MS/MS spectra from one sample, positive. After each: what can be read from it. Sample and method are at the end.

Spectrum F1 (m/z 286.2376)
81.0704 : 74 <C6H9+>, 83.0861 : 51 <C6H11+>, 95.0860 : 126 <C7H11+>, 97.1016 : 43 <C7H13+>, 109.1015 : 100 <C8H13+>, 121.1014 : 90 <C9H13+>, 135.1169 : 97 <C10H15+>, 138.1277 : 40 <C9H16N+>, 152.1433 : 56 <C10H18N+>, 191.1794 : 141 <C14H23+ loss of C2H9NO3>, 208.2060 : 145 <C14H26N+ loss of C2H6O3>, 209.1900 : 80 <C14H25O+ loss of C2H7NO2>, 226.2164 : 41 <C14H28NO+ loss of C2H4O2>, 254.2114 : 1000 <C15H28NO2+ loss of CH4O>
Assignment: Likely formula C16H31NO3 ([M+H]+, ion C16H32NO3+). (p = 0.99). RT = 584 s

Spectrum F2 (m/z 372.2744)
81.0705 : 142 <C6H9+>, 83.0864 : 88 <C6H11+>, 85.0654 : 151 <C5H9O+>, 89.0602 : 74, 93.0704 : 72 <C7H9+>, 95.0861 : 86 <C7H11+>, 97.1017 : 60 <C7H13+>, 100.1126 : 63, 102.0918 : 1000, 109.1018 : 93 <C8H13+>, 123.1172 : 208 <C9H15+>, 125.0962 : 75 <C8H13O+>, 127.0761 : 56 <C7H11O2+>, 129.0911 : 83 <C7H13O2+>, 133.1018 : 87 <C10H13+>, 135.0812 : 56 <C9H11O+>, 135.1167 : 57 <C10H15+>, 137.0968 : 64 <C9H13O+>, 145.0861 : 734 <C7H13O3+>, 153.0916 : 60 <C9H13O2+>, 159.1018 : 98 <C8H15O3+>, 170.1178 : 225 <C9H16NO2+>, 173.1176 : 93 <C9H17O3+>, 217.1445 : 61 <C11H21O4+>, 269.2674 : 190, 305.2129 : 85 <C19H29O3+ loss of CH9NO2>, 354.2463 : 91, 372.2755 : 581 <C20H38NO5+ precursor>
Assignment: Ion formula C20H38NO5+; adduct and structure open. (p = 0.98). RT = 588 s

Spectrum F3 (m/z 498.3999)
81.0706 : 57 <C6H9+>, 89.0603 : 95 <C4H9O2+>, 97.1018 : 70 <C7H13+>, 100.0765 : 48, 100.1125 : 90, 101.0966 : 115 <C6H13O+>, 109.0658 : 43 <C7H9O+>, 115.1121 : 597 <C7H15O+>, 117.0913 : 390 <C6H13O2+>, 119.0863 : 48 <C9H11+>, 165.0912 : 69 <C10H13O2+>, 173.1537 : 1000 <C10H21O2+>, 175.1337 : 77 <C9H19O3+>, 230.9983 : 45, 231.1960 : 109 <C13H27O3+>, 233.1726 : 44, 447.3486 : 71, 481.3733 : 78 <C25H53O8+ loss of NH3>
Assignment: Likely formula C25H52O8 ([M+NH4]+, ion C25H56NO8+). Class: Organooxygen compounds. (p = 0.96). RT = 608 s.
Structure candidates for C25H52O8 [M+NH4]+, most likely first: CCCCOCC(C)OCC(C)OCC(C)OCC(C)OCC(C)OCC(C)OCC(C)O: 0.30; CC(C)COC(C)COC(C)COC(C)COC(C)COC(C)COC(C)COC(C)CO: 0.08; CCC(C)OCC(C)OCC(C)OCC(C)OCC(C)OCC(C)OCC(C)OCC(C)O: 0.06; CCCCOC(C)COC(C)COC(C)COC(C)COC(C)COC(C)COC(C)CO: 0.06; not listed: 0.50

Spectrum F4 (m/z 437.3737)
81.0705 : 116 <C6H9+>, 93.0704 : 44 <C7H9+>, 95.0861 : 115 <C7H11+>, 107.0857 : 43 <C8H11+>, 109.1016 : 92 <C8H13+>, 121.1014 : 63 <C9H13+>, 127.1119 : 60 <C8H15O+>, 133.1012 : 49 <C10H13+>, 135.1170 : 45 <C10H15+>, 145.1013 : 42 <C11H13+>, 210.1853 : 1000 <C13H24NO+>, 227.2120 : 227 <C13H27N2O+>, 367.3001 : 59, 384.3265 : 139 <C26H42NO+ loss of 2 H2O + NH3>, 385.3102 : 218, 402.3368 : 243 <C26H44NO2+ loss of H2O + NH3>, 403.3205 : 95, 419.3640 : 50 <C26H47N2O2+ loss of H2O>, 420.3472 : 103 <C26H46NO3+ loss of NH3>, 437.3740 : 175 <C26H49N2O3+ precursor>
Assignment: Ion formula C26H49N2O3+; adduct and structure open. (p = 0.93). RT = 603 s

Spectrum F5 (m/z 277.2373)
85.1018 : 227 <C6H13+>, 89.0603 : 1000, 107.0707 : 69 <C4H11O3+>, 133.0861 : 166, 151.0966 : 259 <C6H15O4+>
Assignment: Ion formula C15H33O4+; adduct and structure open. Class: Organooxygen compounds. (p = 1.00). RT = 584 s

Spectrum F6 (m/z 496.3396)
86.0970 : 160 <C5H12N+>, 104.1074 : 768 <C5H14NO+>, 125.0000 : 71 <C2H6O4P+>, 184.0734 : 1000 <C5H15NO4P+>, 478.3289 : 93 <C24H49NO6P+ loss of H2O>, 496.3396 : 261 <C24H51NO7P+ precursor>
Assignment: LPC 16:0, C24H50NO7P, [M+H]+; lysophosphatidylcholine by its class-specific fragments. RT = 598 s

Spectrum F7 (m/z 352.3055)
83.0862 : 85 <C6H11+>, 85.1018 : 544 <C6H13+>, 89.0603 : 1000, 107.0708 : 88 <C4H11O3+>, 133.0860 : 516, 151.0968 : 80 <C6H15O4+>, 177.1121 : 119, 195.1228 : 727 <C8H19O5+>, 335.2791 : 646 <C18H39O5+ loss of NH3>
Assignment: Likely formula C18H38O5 ([M+NH4]+, ion C18H42NO5+). (p = 0.98). RT = 594 s.
Structure candidates for C18H38O5 [M+NH4]+, most likely first: 2-[2-[2-(2-decoxyethoxy)ethoxy]ethoxy]ethanol, CCCCCCCCCCOCCOCCOCCOCCO: 0.37; 2-[2-[2-[2-(8-methylnonoxy)ethoxy]ethoxy]ethoxy]ethanol, CC(C)CCCCCCCOCCOCCOCCOCCO: 0.05; not listed: 0.58

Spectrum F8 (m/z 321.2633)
85.1018 : 213 <C6H13+>, 89.0602 : 1000, 107.0706 : 67 <C4H11O3+>, 130.0863 : 48, 133.0860 : 359, 151.0965 : 55 <C6H15O4+>, 177.1121 : 68, 195.1228 : 197 <C8H19O5+>, 321.2658 : 78 <C17H37O5+ precursor>
Assignment: Ion formula C17H37O5+; adduct and structure open. Class: Organooxygen compounds. (p = 1.00). RT = 585 s

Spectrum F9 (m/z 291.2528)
85.1018 : 260 <C6H13+>, 89.0603 : 1000, 107.0707 : 69 <C4H11O3+>, 130.0863 : 44, 133.0860 : 193, 151.0965 : 323 <C6H15O4+>
Assignment: Likely formula C16H34O4 ([M+H]+, ion C16H35O4+). (p = 1.00). RT = 607 s.
Structure candidates for C16H34O4 [M+H]+, most likely first: 2-[2-(2-decoxyethoxy)ethoxy]ethanol, CCCCCCCCCCOCCOCCOCCO: 0.30; 2-[2-[2-(8-methylnonoxy)ethoxy]ethoxy]ethanol, CC(C)CCCCCCCOCCOCCOCCO: 0.16; 2-[2-[2-(7-methylnonoxy)ethoxy]ethoxy]ethanol, CCC(C)CCCCCCOCCOCCOCCO: 0.06; 2-[2-[2-(3-methylnonoxy)ethoxy]ethoxy]ethanol, CCCCCCC(C)CCOCCOCCOCCO: 0.06; not listed: 0.42

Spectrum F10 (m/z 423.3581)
79.0547 : 99 <C6H7+>, 81.0705 : 425 <C6H9+>, 83.0861 : 125 <C6H11+>, 93.0703 : 183 <C7H9+>, 95.0860 : 411 <C7H11+>, 105.0703 : 129 <C8H9+>, 107.0860 : 224 <C8H11+>, 109.1016 : 236 <C8H13+>, 119.0858 : 185 <C9H11+>, 121.1015 : 243 <C9H13+>, 131.0856 : 143 <C10H11+>, 133.1013 : 127 <C10H13+>, 135.1169 : 214 <C10H15+>, 145.1012 : 223 <C11H13+>, 147.1170 : 124 <C11H15+>, 149.1326 : 106 <C11H17+>, 159.1169 : 163 <C12H15+>, 196.1696 : 260 <C12H22NO+>, 210.1853 : 502 <C13H24NO+>, 262.2171 : 107 <C17H28NO+>, 353.2847 : 347, 370.3109 : 649 <C25H40NO+ loss of 2 H2O + NH3>, 371.2946 : 958, 388.3211 : 1000 <C25H42NO2+ loss of H2O + NH3>, 389.3053 : 434, 405.3483 : 122 <C25H45N2O2+ loss of H2O>, 406.3315 : 362 <C25H44NO3+ loss of NH3>, 423.3578 : 496 <C25H47N2O3+ precursor>
Assignment: Level 4: C25H46N2O3 | [M+H]+. RT = 590 s

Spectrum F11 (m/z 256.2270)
79.0548 : 78 <C6H7+>, 81.0705 : 644 <C6H9+>, 83.0861 : 456 <C6H11+>, 93.0704 : 139 <C7H9+>, 95.0860 : 1000 <C7H11+>, 97.1016 : 639 <C7H13+>, 105.0703 : 78 <C8H9+>, 107.0859 : 158 <C8H11+>, 109.1015 : 520 <C8H13+>, 111.1171 : 273 <C8H15+>, 119.0858 : 122 <C9H11+>, 121.1014 : 388 <C9H13+>, 123.1170 : 291 <C9H15+>, 125.0964 : 103 <C8H13O+>, 133.1013 : 219 <C10H13+>, 135.1169 : 132 <C10H15+>, 137.0963 : 83 <C9H13O+>, 137.1325 : 144 <C10H17+>, 139.1118 : 188 <C9H15O+>, 147.1169 : 219, 151.1118 : 108, 161.1325 : 112 <C12H17+ loss of C3H13NO2>, 165.1274 : 118, 179.1795 : 88 <C13H23+ loss of C2H7NO2>, 203.1795 : 544 <C15H23+ loss of 2 H2O + NH3>, 221.1900 : 321 <C15H25O+ loss of H2O + NH3>, 239.2003 : 118 <C15H27O2+ loss of NH3>, 256.2271 : 241 <C15H30NO2+ precursor>
Assignment: Ion formula C15H30NO2+; adduct and structure open. (p = 0.99). RT = 593 s

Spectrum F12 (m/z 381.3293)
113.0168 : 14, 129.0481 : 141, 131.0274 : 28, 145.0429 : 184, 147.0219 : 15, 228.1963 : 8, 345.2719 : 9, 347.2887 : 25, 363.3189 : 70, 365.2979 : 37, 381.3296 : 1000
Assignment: Not annotated. RT = 587 s

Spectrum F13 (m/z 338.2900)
85.1018 : 202 <C6H13+>, 89.0603 : 1000, 107.0707 : 84 <C4H11O3+>, 133.0860 : 430, 151.0965 : 55 <C6H15O4+>, 177.1122 : 100, 195.1228 : 395 <C8H19O5+>, 215.2007 : 51, 321.2636 : 413 <C17H37O5+ loss of NH3>
Assignment: Likely formula C17H36O5 ([M+NH4]+, ion C17H40NO5+). Class: Organooxygen compounds. (p = 1.00). RT = 585 s.
Structure candidates for C17H36O5 [M+NH4]+, most likely first: 2-[2-[2-(2-nonoxyethoxy)ethoxy]ethoxy]ethanol, CCCCCCCCCOCCOCCOCCOCCO: 0.34; 2-[2-[2-[2-(7-methyloctoxy)ethoxy]ethoxy]ethoxy]ethanol, CC(C)CCCCCCOCCOCCOCCOCCO: 0.06; not listed: 0.60

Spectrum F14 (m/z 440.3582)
101.0966 : 72 <C6H13O+>, 115.1121 : 543 <C7H15O+>, 117.0913 : 359 <C6H13O2+>, 173.1538 : 1000 <C10H21O2+>, 175.1333 : 67 <C9H19O3+>, 231.1952 : 67 <C13H27O3+>, 423.3322 : 124 <C22H47O7+ loss of NH3>
Assignment: Likely formula C22H46O7 ([M+NH4]+, ion C22H50NO7+). Class: Organooxygen compounds. (p = 0.98). RT = 588 s.
Structure candidates for C22H46O7 [M+NH4]+, most likely first: CCCCOCC(C)OCC(C)OCC(C)OCC(C)OCC(C)OCC(C)O: 0.42; CCCCOC(C)COC(C)COC(C)COC(C)COC(C)COC(C)CO: 0.18; CC(C)COC(C)COC(C)COC(C)COC(C)COC(C)COC(C)CO: 0.09; not listed: 0.31

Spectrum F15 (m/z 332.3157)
81.0705 : 19 <C6H9+>, 85.0653 : 11 <C5H9O+>, 85.1018 : 27 <C6H13+>, 86.0605 : 26 <C4H8NO+>, 88.0763 : 54 <C4H10NO+>, 95.0861 : 18 <C7H11+>, 97.0650 : 12 <C6H9O+>, 97.1014 : 14 <C7H13+>, 99.0808 : 14 <C6H11O+>, 100.0762 : 15 <C5H10NO+>, 104.0711 : 10 <C4H10NO2+>, 107.0857 : 10 <C8H11+>, 111.0443 : 20, 113.0597 : 15 <C6H9O2+>, 115.0755 : 12 <C6H11O2+>, 118.0868 : 41 <C5H12NO2+>, 122.0814 : 183 <C4H12NO3+>, 129.0546 : 25, 135.1169 : 19 <C10H15+>, 143.0704 : 12, 149.0599 : 59, 153.1272 : 22 <C10H17O+>, 161.0815 : 12, 171.1379 : 17 <C10H19O2+>, 283.1903 : 17, 284.2948 : 217 <C18H38NO+ loss of CH4O2>, 314.3055 : 28 <C19H40NO2+ loss of H2O>, 332.3157 : 1000 <C19H42NO3+ precursor>
Assignment: Tentative composition C19H42NO3+. (p = 0.71). RT = 599 s

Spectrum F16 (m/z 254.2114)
81.0706 : 139 <C6H9+>, 83.0861 : 129 <C6H11+>, 93.0703 : 51 <C7H9+>, 95.0861 : 239 <C7H11+>, 97.0653 : 37 <C6H9O+>, 97.1018 : 86 <C7H13+>, 107.0858 : 74 <C8H11+>, 109.1016 : 184 <C8H13+>, 111.0807 : 44 <C7H11O+>, 111.1170 : 53 <C8H15+>, 114.0918 : 35 <C6H12NO+>, 121.1015 : 165 <C9H13+>, 123.1173 : 33 <C9H15+>, 124.1121 : 61 <C8H14N+>, 135.1173 : 106 <C10H15+>, 138.1277 : 108 <C9H16N+>, 142.1590 : 80 <C9H20N+>, 149.1326 : 54 <C11H17+>, 152.1436 : 134 <C10H18N+>, 166.1589 : 61 <C11H20N+ loss of C4H8O2>, 180.0892 : 44, 191.1796 : 110 <C14H23+ loss of CH5NO2>, 208.2061 : 362 <C14H26N+ loss of CH2O2>, 209.1899 : 70 <C14H25O+ loss of CH3NO>, 218.1906 : 56 <C15H24N+ loss of 2 H2O>, 226.2167 : 63 <C14H28NO+ loss of CO>, 236.2015 : 50 <C15H26NO+ loss of H2O>, 254.2114 : 1000 <C15H28NO2+ precursor>
Assignment: Ion formula C15H28NO2+; adduct and structure open. (p = 0.99). RT = 584 s

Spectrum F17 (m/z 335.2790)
85.1018 : 242, 89.0603 : 1000, 107.0707 : 74 <C4H11O3+>, 130.0865 : 47, 133.0860 : 371, 151.0964 : 55 <C6H15O4+>, 177.1123 : 61, 195.1228 : 203 <C8H19O5+>, 335.2742 : 54
Assignment: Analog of Tetraethyleneglycol monobutyl ether (CCCCOCCOCCOCCOCCO); mass difference +84.0939, +C6H12. Ion C18H39O5+, neutral C18H38O5. The formula is firmer than the structure. RT = 607 s

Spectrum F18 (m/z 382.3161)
85.1018 : 194 <C6H13+>, 89.0603 : 1000 <C4H9O2+>, 133.0860 : 571 <C6H13O3+>, 151.0964 : 50 <C6H15O4+>, 177.1122 : 123 <C8H17O4+>, 215.2006 : 65, 239.1489 : 309 <C10H23O6+>, 365.2898 : 384 <C19H41O6+ loss of NH3>
Assignment: Likely formula C19H40O6 ([M+NH4]+, ion C19H44NO6+). (p = 1.00). RT = 586 s.
Structure candidates for C19H40O6 [M+NH4]+, most likely first: 3,6,9,12,15-Pentaoxatetracosan-1-ol, CCCCCCCCCOCCOCCOCCOCCOCCO: 0.30; CC(C)CCCCCCOCCOCCOCCOCCOCCO: 0.05; CCCCCC(C)CCOCCOCCOCCOCCOCCO: 0.03; not listed: 0.62

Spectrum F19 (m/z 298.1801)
81.0705 : 36 <C6H9+>, 86.0970 : 522 <C5H12N+>, 91.0547 : 75 <C7H7+>, 95.0861 : 56 <C7H11+>, 109.1016 : 74 <C8H13+>, 110.1049 : 49, 119.0494 : 626 <C8H7O+>, 137.0598 : 267 <C8H9O2+>, 213.0910 : 800 <C14H13O2+ loss of C5H11N>, 280.2350 : 130, 280.2642 : 71, 298.1803 : 1000 <C19H24NO2+ precursor>
Assignment: Ion formula C19H24NO2+; adduct and structure open. (p = 1.00). RT = 605 s

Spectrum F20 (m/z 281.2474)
81.0706 : 733 <C6H9+>, 83.0862 : 213 <C6H11+>, 85.0654 : 268 <C5H9O+>, 85.1018 : 247 <C6H13+>, 93.0704 : 233 <C7H9+>, 95.0861 : 1000 <C7H11+>, 97.0651 : 153 <C6H9O+>, 97.1019 : 125 <C7H13+>, 99.0445 : 617 <C5H7O2+>, 107.0861 : 261 <C8H11+>, 109.1016 : 502 <C8H13+>, 111.0809 : 169 <C7H11O+>, 113.0966 : 129 <C7H13O+>, 119.0858 : 122 <C9H11+>, 121.1015 : 234 <C9H13+>, 123.1170 : 172 <C9H15+>, 133.1015 : 156 <C10H13+>, 135.1168 : 190 <C10H15+>, 141.1279 : 138 <C9H17O+>, 147.1166 : 168 <C11H15+>, 149.1323 : 125 <C11H17+>, 155.1435 : 125 <C10H19O+>, 169.1591 : 121 <C11H21O+>, 205.1958 : 142 <C15H25+ loss of C3H8O2>, 223.2055 : 191 <C15H27O+ loss of C3H6O>, 245.2266 : 346 <C18H29+ loss of 2 H2O>, 263.2361 : 198, 281.2462 : 470 <C18H33O2+ precursor>
Assignment: Ion formula C18H33O2+; adduct and structure open. Class: Fatty Acyls. (p = 1.00). RT = 591 s

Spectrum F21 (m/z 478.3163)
107.0495 : 62 <C7H7O+>, 135.0806 : 1000 <C9H11O+>, 175.1119 : 526 <C12H15O+>, 193.1225 : 737 <C12H17O2+>, 251.1643 : 543 <C15H23O3+>, 309.1816 : 48
Assignment: Ion formula C27H44NO6+; adduct and structure open. Class: Benzene and substituted derivatives. (p = 1.00). RT = 587 s

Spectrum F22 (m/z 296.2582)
79.0550 : 95 <C6H7+>, 80.0501 : 117, 81.0705 : 396 <C6H9+>, 82.0657 : 201, 83.0861 : 158 <C6H11+>, 93.0701 : 185 <C7H9+>, 94.0657 : 73, 95.0861 : 404 <C7H11+>, 107.0859 : 174 <C8H11+>, 109.1016 : 407 <C8H13+>, 119.0860 : 98 <C9H11+>, 121.1010 : 187 <C9H13+>, 123.1169 : 183 <C9H15+>, 127.1121 : 260 <C8H15O+>, 133.1013 : 78 <C10H13+>, 135.1166 : 185 <C10H15+>, 139.1121 : 76 <C9H15O+>, 149.1328 : 145 <C11H17+>, 151.1113 : 81 <C10H15O+>, 163.1478 : 86 <C12H19+>, 169.1226 : 76, 243.2114 : 108 <C18H27+ loss of 2 H2O + NH3>, 250.2527 : 115 <C17H32N+ loss of CH2O2>, 261.2207 : 294, 278.2178 : 81, 278.2476 : 1000 <C18H32NO+ loss of H2O>, 279.2321 : 403 <C18H31O2+ loss of NH3>, 296.2594 : 536 <C18H34NO2+ precursor>
Assignment: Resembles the [M+H]+ spectrum of FA 18:2;O (m/z 297.2424); the precursor differs by +HN -O. Likely C18H33NO2, observed as [M+H]+. Treat the relationship as a lead only. RT = 601 s

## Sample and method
Instrument: Q Exactive
Run details: method: basic mobile phase; run type: blank
Project: 2D-DOM I
Tags: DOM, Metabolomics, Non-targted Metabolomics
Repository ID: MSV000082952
